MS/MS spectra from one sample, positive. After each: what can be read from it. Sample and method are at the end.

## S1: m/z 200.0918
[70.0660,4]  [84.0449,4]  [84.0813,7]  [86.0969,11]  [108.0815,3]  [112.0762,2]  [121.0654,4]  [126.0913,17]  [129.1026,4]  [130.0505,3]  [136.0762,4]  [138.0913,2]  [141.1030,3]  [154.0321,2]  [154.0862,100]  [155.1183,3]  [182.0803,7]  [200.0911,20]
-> Ion formula C9H14NO4+; adduct and structure open. Likely class: Carboxylic acids and derivatives. Estimated probability 1.00. It comes off at 0.6 min.
Assigned peaks: m/z 84.0449 C4H6NO+; m/z 84.0813 C5H10N+; m/z 86.0969 C5H12N+; m/z 126.0913 C7H12NO+; m/z 154.0862 C8H12NO2+; m/z 200.0911 precursor

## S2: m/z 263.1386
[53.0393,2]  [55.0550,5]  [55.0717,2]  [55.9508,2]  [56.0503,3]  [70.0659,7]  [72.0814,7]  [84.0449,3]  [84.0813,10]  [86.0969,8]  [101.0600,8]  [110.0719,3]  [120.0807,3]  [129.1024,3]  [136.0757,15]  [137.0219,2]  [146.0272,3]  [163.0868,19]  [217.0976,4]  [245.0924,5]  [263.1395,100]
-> Ion formula C14H19N2O3+; adduct and structure open. Estimated probability 0.97. It comes off at 0.6 min.
Assigned peaks: m/z 53.0393 C4H5+; m/z 55.0550 C4H7+; m/z 56.0503 C3H6N+; m/z 70.0659 C4H8N+; m/z 72.0814 C4H10N+; m/z 84.0449 C4H6NO+; m/z 84.0813 C5H10N+; m/z 86.0969 C5H12N+; m/z 101.0600 C5H9O2+; m/z 120.0807 C8H10N+; m/z 129.1024 C6H13N2O+; m/z 136.0757 C8H10NO+; m/z 163.0868 C9H11N2O+; m/z 217.0976 C12H13N2O2+; m/z 263.1395 precursor

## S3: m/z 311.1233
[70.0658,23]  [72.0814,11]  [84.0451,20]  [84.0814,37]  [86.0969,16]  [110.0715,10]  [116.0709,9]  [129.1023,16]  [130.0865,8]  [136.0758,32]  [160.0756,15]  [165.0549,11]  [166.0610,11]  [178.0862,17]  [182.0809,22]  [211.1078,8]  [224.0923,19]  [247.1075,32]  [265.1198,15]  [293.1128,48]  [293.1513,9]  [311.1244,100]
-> Ion formula C14H19N2O6+; adduct and structure open. Likely class: Carboxylic acids and derivatives. Estimated probability 0.99. It comes off at 0.5 min.
Assigned peaks: m/z 70.0658 C4H8N+; m/z 72.0814 C4H10N+; m/z 84.0451 C4H6NO+; m/z 84.0814 C5H10N+; m/z 86.0969 C5H12N+; m/z 116.0709 C5H10NO2+; m/z 129.1023 C6H13N2O+; m/z 130.0865 C6H12NO2+; m/z 136.0758 C8H10NO+; m/z 160.0756 C10H10NO+; m/z 165.0549 C9H9O3+; m/z 178.0862 C10H12NO2+; m/z 182.0809 C9H12NO3+; m/z 211.1078 C10H15N2O3+; m/z 224.0923 C11H14NO4+; m/z 247.1075 C13H15N2O3+; m/z 265.1198 C13H17N2O4+; m/z 293.1128 C14H17N2O5+; m/z 311.1244 precursor

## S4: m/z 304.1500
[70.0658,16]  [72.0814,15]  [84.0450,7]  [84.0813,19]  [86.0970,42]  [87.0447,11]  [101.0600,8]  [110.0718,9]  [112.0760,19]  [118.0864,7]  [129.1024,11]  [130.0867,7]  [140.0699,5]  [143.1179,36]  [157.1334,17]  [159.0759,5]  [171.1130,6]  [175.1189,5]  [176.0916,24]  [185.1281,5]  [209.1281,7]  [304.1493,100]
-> Ion formula probably C12H22N3O6+. Estimated probability 0.69. It comes off at 0.5 min.
Possible structures for C12H21N3O6 [M+H]+ (probability): Gly-Ile-Asp, CCC(C)C(NC(=O)CN)C(=O)NC(CC(=O)O)C(=O)O, p=19%; Gly-Leu-Asp, CC(C)CC(NC(=O)CN)C(=O)NC(CC(=O)O)C(=O)O, p=3%; other, p=78%
Assigned peaks: m/z 70.0658 C4H8N+; m/z 72.0814 C4H10N+; m/z 84.0450 C4H6NO+; m/z 84.0813 C5H10N+; m/z 86.0970 C5H12N+; m/z 87.0447 C4H7O2+; m/z 101.0600 C5H9O2+; m/z 110.0718 C5H8N3+; m/z 112.0760 C6H10NO+; m/z 118.0864 C5H12NO2+; m/z 129.1024 C6H13N2O+; m/z 130.0867 C6H12NO2+; m/z 140.0699 C7H10NO2+; m/z 143.1179 C7H15N2O+; m/z 157.1334 C8H17N2O+; m/z 159.0759 C6H11N2O3+; m/z 171.1130 C8H15N2O2+; m/z 176.0916 C7H14NO4+; m/z 185.1281 C9H17N2O2+; m/z 209.1281 C11H17N2O2+; m/z 304.1493 precursor

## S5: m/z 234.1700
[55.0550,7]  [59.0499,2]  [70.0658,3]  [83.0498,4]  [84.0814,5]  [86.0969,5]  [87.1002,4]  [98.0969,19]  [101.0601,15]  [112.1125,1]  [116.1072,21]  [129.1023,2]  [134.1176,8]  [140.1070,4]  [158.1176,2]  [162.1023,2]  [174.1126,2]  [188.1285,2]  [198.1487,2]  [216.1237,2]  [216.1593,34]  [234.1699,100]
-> C11H24NO4+; most likely C11H23NO4 as [M+H]+. No structure assigned. Estimated probability 0.96. It comes off at 0.4 min.
Possible structures for C11H23NO4 [M+H]+ (probability): CC(O)CN(CCCCC(=O)O)CC(C)O (in silico), p=11%; other, p=89%
Assigned peaks: m/z 55.0550 C4H7+; m/z 59.0499 C3H7O+; m/z 70.0658 C4H8N+; m/z 83.0498 C5H7O+; m/z 84.0814 C5H10N+; m/z 86.0969 C5H12N+; m/z 98.0969 C6H12N+; m/z 101.0601 C5H9O2+; m/z 112.1125 C7H14N+; m/z 116.1072 C6H14NO+; m/z 134.1176 C6H16NO2+; m/z 140.1070 C8H14NO+; m/z 158.1176 C8H16NO2+; m/z 174.1126 C8H16NO3+; m/z 188.1285 C9H18NO3+; m/z 198.1487 C11H20NO2+; m/z 216.1593 C11H22NO3+; m/z 234.1699 precursor

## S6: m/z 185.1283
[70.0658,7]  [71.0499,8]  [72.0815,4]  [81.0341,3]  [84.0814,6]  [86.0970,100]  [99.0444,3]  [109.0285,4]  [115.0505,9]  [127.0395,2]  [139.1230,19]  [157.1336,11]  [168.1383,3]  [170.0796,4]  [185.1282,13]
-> Ion formula C9H17N2O2+; adduct and structure open. Likely class: Carboxylic acids and derivatives. Estimated probability 0.99. It comes off at 0.5 min.
Possible structures for C9H16N2O2 [M+H]+ (probability): 2-(3-cyanopropylamino)-3-methylbutanoic acid, CC(C)C(NCCCC#N)C(=O)O, p=15%; other, p=85%
Assigned peaks: m/z 70.0658 C4H8N+; m/z 71.0499 C4H7O+; m/z 72.0815 C4H10N+; m/z 84.0814 C5H10N+; m/z 86.0970 C5H12N+; m/z 115.0505 C4H7N2O2+; m/z 139.1230 C8H15N2+; m/z 157.1336 C8H17N2O+; m/z 185.1282 precursor

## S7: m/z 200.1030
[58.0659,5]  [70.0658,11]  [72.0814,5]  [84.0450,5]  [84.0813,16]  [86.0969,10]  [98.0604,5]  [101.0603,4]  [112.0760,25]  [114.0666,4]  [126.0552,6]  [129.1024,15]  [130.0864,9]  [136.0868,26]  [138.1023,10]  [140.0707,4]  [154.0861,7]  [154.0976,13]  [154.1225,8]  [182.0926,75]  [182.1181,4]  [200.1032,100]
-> Ion formula probably C8H14N3O3+. Estimated probability 0.89. It comes off at 0.4 min.
Assigned peaks: m/z 58.0659 C3H8N+; m/z 70.0658 C4H8N+; m/z 72.0814 C4H10N+; m/z 84.0450 C4H6NO+; m/z 84.0813 C5H10N+; m/z 86.0969 C5H12N+; m/z 98.0604 C5H8NO+; m/z 101.0603 C5H9O2+; m/z 112.0760 C6H10NO+; m/z 114.0666 C4H8N3O+; m/z 126.0552 C6H8NO2+; m/z 129.1024 C6H13N2O+; m/z 130.0864 C6H12NO2+; m/z 136.0868 C7H10N3+; m/z 138.1023 C7H12N3+; m/z 140.0707 C7H10NO2+; m/z 154.0976 C7H12N3O+; m/z 182.0926 C8H12N3O2+; m/z 200.1032 precursor

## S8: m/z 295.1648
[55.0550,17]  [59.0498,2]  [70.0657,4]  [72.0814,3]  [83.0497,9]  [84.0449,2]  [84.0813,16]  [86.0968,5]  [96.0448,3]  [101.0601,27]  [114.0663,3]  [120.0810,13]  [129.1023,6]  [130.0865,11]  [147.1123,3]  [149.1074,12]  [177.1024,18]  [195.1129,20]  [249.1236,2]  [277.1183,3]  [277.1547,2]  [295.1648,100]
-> Ion formula probably C15H23N2O4+. Estimated probability 0.78. It comes off at 0.6 min.
Assigned peaks: m/z 55.0550 C4H7+; m/z 59.0498 C3H7O+; m/z 70.0657 C4H8N+; m/z 72.0814 C4H10N+; m/z 83.0497 C5H7O+; m/z 84.0449 C4H6NO+; m/z 84.0813 C5H10N+; m/z 86.0968 C5H12N+; m/z 96.0448 C5H6NO+; m/z 101.0601 C5H9O2+; m/z 120.0810 C8H10N+; m/z 129.1023 C6H13N2O+; m/z 130.0865 C6H12NO2+; m/z 147.1123 C6H15N2O2+; m/z 149.1074 C9H13N2+; m/z 177.1024 C10H13N2O+; m/z 195.1129 C10H15N2O2+; m/z 249.1236 C13H17N2O3+; m/z 277.1547 C15H21N2O3+; m/z 295.1648 precursor

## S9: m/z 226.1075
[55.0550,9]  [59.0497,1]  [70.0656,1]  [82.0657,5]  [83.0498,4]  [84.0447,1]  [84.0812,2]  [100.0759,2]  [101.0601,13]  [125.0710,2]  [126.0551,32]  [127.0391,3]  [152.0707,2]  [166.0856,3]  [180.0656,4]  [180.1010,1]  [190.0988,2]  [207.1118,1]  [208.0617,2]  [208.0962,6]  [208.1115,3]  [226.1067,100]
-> C11H16NO4+; most likely C11H15NO4 as [M+H]+. No structure assigned. Estimated probability 0.91. It comes off at 0.6 min.
Possible structures for C11H15NO4 [M+H]+ (probability): 5-(3-hydroxy-2-methyl-4-oxo-1-pyridinyl)pentanoic acid, Cc1c(O)c(=O)ccn1CCCCC(=O)O, p=17%; Cc1cc(O)cc(=O)n1CCCCC(=O)O (in silico), p=6%; other, p=77%
Assigned peaks: m/z 55.0550 C4H7+; m/z 59.0497 C3H7O+; m/z 70.0656 C4H8N+; m/z 82.0657 C5H8N+; m/z 83.0498 C5H7O+; m/z 84.0812 C5H10N+; m/z 100.0759 C5H10NO+; m/z 101.0601 C5H9O2+; m/z 126.0551 C6H8NO2+; m/z 127.0391 C6H7O3+; m/z 152.0707 C8H10NO2+; m/z 166.0856 C9H12NO2+; m/z 180.0656 C9H10NO3+; m/z 208.0962 C11H14NO3+; m/z 226.1067 precursor

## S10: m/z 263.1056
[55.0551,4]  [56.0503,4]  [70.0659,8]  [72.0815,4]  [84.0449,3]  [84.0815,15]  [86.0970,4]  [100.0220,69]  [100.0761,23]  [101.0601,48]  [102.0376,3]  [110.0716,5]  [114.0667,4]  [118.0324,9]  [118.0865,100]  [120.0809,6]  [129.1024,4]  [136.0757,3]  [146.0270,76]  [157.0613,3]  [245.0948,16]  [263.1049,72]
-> Formula only (level 4): C10H18N2O4S, [M+H]+. It comes off at 0.4 min.
Assigned peaks: m/z 55.0551 C4H7+; m/z 70.0659 C4H8N+; m/z 72.0815 C4H10N+; m/z 84.0815 C5H10N+; m/z 86.0970 C5H12N+; m/z 100.0220 C4H6NS+; m/z 100.0761 C5H10NO+; m/z 101.0601 C5H9O2+; m/z 118.0324 C4H8NOS+; m/z 118.0865 C5H12NO2+; m/z 120.0809 C8H10N+; m/z 129.1024 C6H13N2O+; m/z 146.0270 C5H8NO2S+; m/z 245.0948 C10H17N2O3S+; m/z 263.1049 precursor

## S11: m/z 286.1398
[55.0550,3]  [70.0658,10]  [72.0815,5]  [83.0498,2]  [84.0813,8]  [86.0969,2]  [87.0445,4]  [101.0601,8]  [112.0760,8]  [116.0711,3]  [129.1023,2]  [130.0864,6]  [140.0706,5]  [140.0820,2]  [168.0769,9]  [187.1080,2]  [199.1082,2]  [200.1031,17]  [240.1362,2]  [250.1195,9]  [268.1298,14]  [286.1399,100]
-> Ion formula probably C12H20N3O5+. Estimated probability 0.59. It comes off at 0.4 min.
Assigned peaks: m/z 55.0550 C4H7+; m/z 70.0658 C4H8N+; m/z 72.0815 C4H10N+; m/z 83.0498 C5H7O+; m/z 84.0813 C5H10N+; m/z 86.0969 C5H12N+; m/z 87.0445 C4H7O2+; m/z 101.0601 C5H9O2+; m/z 112.0760 C6H10NO+; m/z 116.0711 C5H10NO2+; m/z 129.1023 C6H13N2O+; m/z 130.0864 C6H12NO2+; m/z 140.0706 C7H10NO2+; m/z 140.0820 C6H10N3O+; m/z 168.0769 C7H10N3O2+; m/z 187.1080 C8H15N2O3+; m/z 199.1082 C9H15N2O3+; m/z 200.1031 C8H14N3O3+; m/z 250.1195 C12H16N3O3+; m/z 268.1298 C12H18N3O4+; m/z 286.1399 precursor

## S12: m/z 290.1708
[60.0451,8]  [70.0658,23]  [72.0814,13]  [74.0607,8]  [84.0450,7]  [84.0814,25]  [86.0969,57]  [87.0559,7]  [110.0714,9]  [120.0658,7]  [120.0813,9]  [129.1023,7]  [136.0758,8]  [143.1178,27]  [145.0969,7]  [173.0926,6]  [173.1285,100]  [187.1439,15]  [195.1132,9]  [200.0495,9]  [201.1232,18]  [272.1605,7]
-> C12H24N3O5+; most likely C12H23N3O5 as [M+H]+. No structure assigned. Estimated probability 0.95. It comes off at 0.5 min.
Possible structures for C12H23N3O5 [M+H]+ (probability): Gly-Thr-Ile, CCC(C)C(NC(=O)C(NC(=O)CN)C(C)O)C(=O)O, p=8%; Ser-Ala-Ile, CCC(C)C(NC(=O)C(C)NC(=O)C(N)CO)C(=O)O, p=4%; Gly-Ile-Thr, CCC(C)C(NC(=O)CN)C(=O)NC(C(=O)O)C(C)O, p=4%; other, p=84%
Assigned peaks: m/z 60.0451 C2H6NO+; m/z 70.0658 C4H8N+; m/z 72.0814 C4H10N+; m/z 74.0607 C3H8NO+; m/z 84.0450 C4H6NO+; m/z 84.0814 C5H10N+; m/z 86.0969 C5H12N+; m/z 87.0559 C3H7N2O+; m/z 110.0714 C5H8N3+; m/z 120.0658 C4H10NO3+; m/z 120.0813 C8H10N+; m/z 129.1023 C6H13N2O+; m/z 136.0758 C8H10NO+; m/z 143.1178 C7H15N2O+; m/z 145.0969 C6H13N2O2+; m/z 173.0926 C7H13N2O3+; m/z 173.1285 C8H17N2O2+; m/z 187.1439 C9H19N2O2+; m/z 195.1132 C10H15N2O2+; m/z 201.1232 C9H17N2O3+; m/z 272.1605 C12H22N3O4+

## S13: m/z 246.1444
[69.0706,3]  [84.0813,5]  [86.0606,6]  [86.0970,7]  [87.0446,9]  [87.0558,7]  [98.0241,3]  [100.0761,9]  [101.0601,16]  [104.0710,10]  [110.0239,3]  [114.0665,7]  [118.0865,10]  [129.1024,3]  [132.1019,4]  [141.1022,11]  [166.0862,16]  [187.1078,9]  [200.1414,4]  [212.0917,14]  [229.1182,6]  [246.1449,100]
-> C10H20N3O4+; most likely C10H19N3O4 as [M+H]+. No structure assigned. Likely class: Carboxylic acids and derivatives. Estimated probability 0.99. It comes off at 0.5 min.
Possible structures for C10H19N3O4 [M+H]+ (probability): Asparaginyl-Isoleucine, CCC(C)C(NC(=O)C(N)CC(N)=O)C(=O)O, p=6%; Asn-Leu, CC(C)CC(NC(=O)C(N)CC(N)=O)C(=O)O, p=5%; other, p=89%
Assigned peaks: m/z 69.0706 C5H9+; m/z 84.0813 C5H10N+; m/z 86.0606 C4H8NO+; m/z 86.0970 C5H12N+; m/z 87.0446 C4H7O2+; m/z 87.0558 C3H7N2O+; m/z 98.0241 C4H4NO2+; m/z 100.0761 C5H10NO+; m/z 101.0601 C5H9O2+; m/z 104.0710 C4H10NO2+; m/z 110.0239 C5H4NO2+; m/z 114.0665 C4H8N3O+; m/z 118.0865 C5H12NO2+; m/z 129.1024 C6H13N2O+; m/z 132.1019 C6H14NO2+; m/z 141.1022 C7H13N2O+; m/z 166.0862 C9H12NO2+; m/z 187.1078 C8H15N2O3+; m/z 229.1182 C10H17N2O4+; m/z 246.1449 precursor

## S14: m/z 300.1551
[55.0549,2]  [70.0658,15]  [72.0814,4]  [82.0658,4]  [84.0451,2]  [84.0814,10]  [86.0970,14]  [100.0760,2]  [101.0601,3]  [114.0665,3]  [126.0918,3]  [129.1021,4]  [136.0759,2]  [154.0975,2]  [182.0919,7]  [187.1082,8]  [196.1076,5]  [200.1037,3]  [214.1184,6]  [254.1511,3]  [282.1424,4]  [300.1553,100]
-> C13H22N3O5+; most likely C13H21N3O5 as [M+H]+. No structure assigned. Estimated probability 0.70. It comes off at 0.6 min.
Assigned peaks: m/z 55.0549 C4H7+; m/z 70.0658 C4H8N+; m/z 72.0814 C4H10N+; m/z 82.0658 C5H8N+; m/z 84.0451 C4H6NO+; m/z 84.0814 C5H10N+; m/z 86.0970 C5H12N+; m/z 100.0760 C5H10NO+; m/z 101.0601 C5H9O2+; m/z 114.0665 C4H8N3O+; m/z 126.0918 C7H12NO+; m/z 129.1021 C6H13N2O+; m/z 136.0759 C8H10NO+; m/z 154.0975 C7H12N3O+; m/z 182.0919 C8H12N3O2+; m/z 187.1082 C8H15N2O3+; m/z 196.1076 C9H14N3O2+; m/z 200.1037 C8H14N3O3+; m/z 214.1184 C9H16N3O3+; m/z 254.1511 C12H20N3O3+; m/z 300.1553 precursor

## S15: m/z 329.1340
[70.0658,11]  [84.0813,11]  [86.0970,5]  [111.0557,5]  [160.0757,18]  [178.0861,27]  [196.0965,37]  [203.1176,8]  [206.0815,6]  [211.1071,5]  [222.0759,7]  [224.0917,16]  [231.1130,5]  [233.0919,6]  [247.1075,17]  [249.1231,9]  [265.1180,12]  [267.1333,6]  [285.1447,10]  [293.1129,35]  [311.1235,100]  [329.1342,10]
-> C14H21N2O7+; most likely C14H20N2O7 as [M+H]+. No structure assigned. Estimated probability 0.95. It comes off at 0.5 min.
Assigned peaks: m/z 70.0658 C4H8N+; m/z 84.0813 C5H10N+; m/z 86.0970 C5H12N+; m/z 111.0557 C5H7N2O+; m/z 160.0757 C10H10NO+; m/z 178.0861 C10H12NO2+; m/z 196.0965 C10H14NO3+; m/z 203.1176 C12H15N2O+; m/z 206.0815 C11H12NO3+; m/z 211.1071 C10H15N2O3+; m/z 222.0759 C11H12NO4+; m/z 224.0917 C11H14NO4+; m/z 231.1130 C13H15N2O2+; m/z 233.0919 C12H13N2O3+; m/z 247.1075 C13H15N2O3+; m/z 249.1231 C13H17N2O3+; m/z 265.1180 C13H17N2O4+; m/z 267.1333 C13H19N2O4+; m/z 285.1447 C13H21N2O5+; m/z 293.1129 C14H17N2O5+; m/z 311.1235 C14H19N2O6+; m/z 329.1342 precursor

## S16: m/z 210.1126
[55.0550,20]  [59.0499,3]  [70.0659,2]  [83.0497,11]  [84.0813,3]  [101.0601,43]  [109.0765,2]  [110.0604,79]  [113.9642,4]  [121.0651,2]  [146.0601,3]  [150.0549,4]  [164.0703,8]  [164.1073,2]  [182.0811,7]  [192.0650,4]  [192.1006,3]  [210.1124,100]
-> Ion formula C11H16NO3+; adduct and structure open. Estimated probability 0.99. It comes off at 0.5 min.
Possible structures for C11H15NO3 [M+H]+ (probability): 5-(4-methyl-2-oxo-1-pyridinyl)pentanoic acid, Cc1ccn(CCCCC(=O)O)c(=O)c1, p=6%; 5-(3-methyl-2-oxo-1-pyridinyl)pentanoic acid, Cc1cccn(CCCCC(=O)O)c1=O, p=4%; other, p=90%
Assigned peaks: m/z 55.0550 C4H7+; m/z 59.0499 C3H7O+; m/z 83.0497 C5H7O+; m/z 101.0601 C5H9O2+; m/z 110.0604 C6H8NO+; m/z 150.0549 C8H8NO2+; m/z 164.0703 C9H10NO2+; m/z 182.0811 C9H12NO3+; m/z 210.1124 precursor

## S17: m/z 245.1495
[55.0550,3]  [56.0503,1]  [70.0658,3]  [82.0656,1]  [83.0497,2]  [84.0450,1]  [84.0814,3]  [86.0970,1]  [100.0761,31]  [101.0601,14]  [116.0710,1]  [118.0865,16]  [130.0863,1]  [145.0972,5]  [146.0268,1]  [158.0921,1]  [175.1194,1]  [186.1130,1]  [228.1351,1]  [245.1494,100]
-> Ion formula C11H21N2O4+; adduct and structure open. Estimated probability 0.98. It comes off at 0.5 min.
Assigned peaks: m/z 55.0550 C4H7+; m/z 70.0658 C4H8N+; m/z 83.0497 C5H7O+; m/z 84.0814 C5H10N+; m/z 100.0761 C5H10NO+; m/z 101.0601 C5H9O2+; m/z 118.0865 C5H12NO2+; m/z 145.0972 C6H13N2O2+; m/z 186.1130 C9H16NO3+; m/z 245.1494 precursor

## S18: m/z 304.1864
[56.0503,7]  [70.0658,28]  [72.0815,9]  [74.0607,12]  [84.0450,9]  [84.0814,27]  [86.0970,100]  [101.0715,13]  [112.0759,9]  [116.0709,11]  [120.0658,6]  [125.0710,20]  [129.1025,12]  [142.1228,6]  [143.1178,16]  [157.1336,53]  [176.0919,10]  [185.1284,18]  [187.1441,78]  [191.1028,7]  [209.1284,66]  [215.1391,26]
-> C13H26N3O5+; most likely C13H25N3O5 as [M+H]+. No structure assigned. Likely class: Polypeptides. Estimated probability 0.96. It comes off at 0.5 min.
Possible structures for C13H25N3O5 [M+H]+ (probability): Ile-Ala-Thr, CCC(C)C(N)C(=O)NC(C)C(=O)NC(C(=O)O)C(C)O, p=23%; Leu-Ala-Thr, CC(C)CC(N)C(=O)NC(C)C(=O)NC(C(=O)O)C(C)O, p=6%; other, p=71%
Assigned peaks: m/z 56.0503 C3H6N+; m/z 70.0658 C4H8N+; m/z 72.0815 C4H10N+; m/z 74.0607 C3H8NO+; m/z 84.0450 C4H6NO+; m/z 84.0814 C5H10N+; m/z 86.0970 C5H12N+; m/z 101.0715 C4H9N2O+; m/z 112.0759 C6H10NO+; m/z 116.0709 C5H10NO2+; m/z 120.0658 C4H10NO3+; m/z 125.0710 C6H9N2O+; m/z 129.1025 C6H13N2O+; m/z 142.1228 C8H16NO+; m/z 143.1178 C7H15N2O+; m/z 157.1336 C8H17N2O+; m/z 176.0919 C7H14NO4+; m/z 185.1284 C9H17N2O2+; m/z 187.1441 C9H19N2O2+; m/z 191.1028 C7H15N2O4+; m/z 209.1284 C11H17N2O2+; m/z 215.1391 C10H19N2O3+

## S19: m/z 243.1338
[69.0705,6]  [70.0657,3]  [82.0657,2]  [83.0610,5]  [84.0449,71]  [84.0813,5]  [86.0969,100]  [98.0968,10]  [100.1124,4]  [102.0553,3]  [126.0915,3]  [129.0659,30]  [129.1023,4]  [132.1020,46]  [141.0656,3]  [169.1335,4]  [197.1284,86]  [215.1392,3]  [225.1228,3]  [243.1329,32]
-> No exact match. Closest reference: Pyroglutamylvaline, CC(C)C(NC(=O)C1CCC(=O)N1)C(=O)O ([M+H]+ 229.1183), shifted by +14.0157 (+CH2). Formula C11H18N2O4, [M+H]+. Suggests one more CH2 (methylated form or homolog). The link is tentative. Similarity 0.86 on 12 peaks. It comes off at 0.6 min.
Assigned peaks: m/z 69.0705 C5H9+; m/z 70.0657 C4H8N+; m/z 84.0449 C4H6NO+; m/z 84.0813 C5H10N+; m/z 86.0969 C5H12N+; m/z 100.1124 C6H14N+; m/z 129.0659 C5H9N2O2+; m/z 132.1020 C6H14NO2+; m/z 169.1335 C9H17N2O+; m/z 197.1284 C10H17N2O2+; m/z 225.1228 C11H17N2O3+; m/z 243.1329 precursor

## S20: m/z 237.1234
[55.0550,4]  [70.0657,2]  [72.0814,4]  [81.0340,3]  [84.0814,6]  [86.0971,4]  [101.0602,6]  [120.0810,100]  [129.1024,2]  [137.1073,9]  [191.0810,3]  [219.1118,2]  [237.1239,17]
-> C12H17N2O3+; most likely C12H16N2O3 as [M+H]+. No structure assigned. Likely class: Carboxylic acids and derivatives. Estimated probability 0.88. It comes off at 0.5 min.
Assigned peaks: m/z 55.0550 C4H7+; m/z 84.0814 C5H10N+; m/z 101.0602 C5H9O2+; m/z 120.0810 C8H10N+; m/z 137.1073 C8H13N2+; m/z 237.1239 precursor

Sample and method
Species: Homo sapiens
Acquired on: Q Exactive
Study design: Pilot study of an anti-inflammatory diet in patients with active rheumatoid arthritis. Plasma and fecal samples were collected from each patient at three time points (T1, T2, T3) during the diet. Food items and blanks were also run.
Sample metadata: extract: methanol-water (1:1); treatment: anti-inflammatory diet; time: visit T1; material: feces; method: C18 reverse phase, ESI positive, Q Exactive; clinical group: rheumatoid arthritis
Title: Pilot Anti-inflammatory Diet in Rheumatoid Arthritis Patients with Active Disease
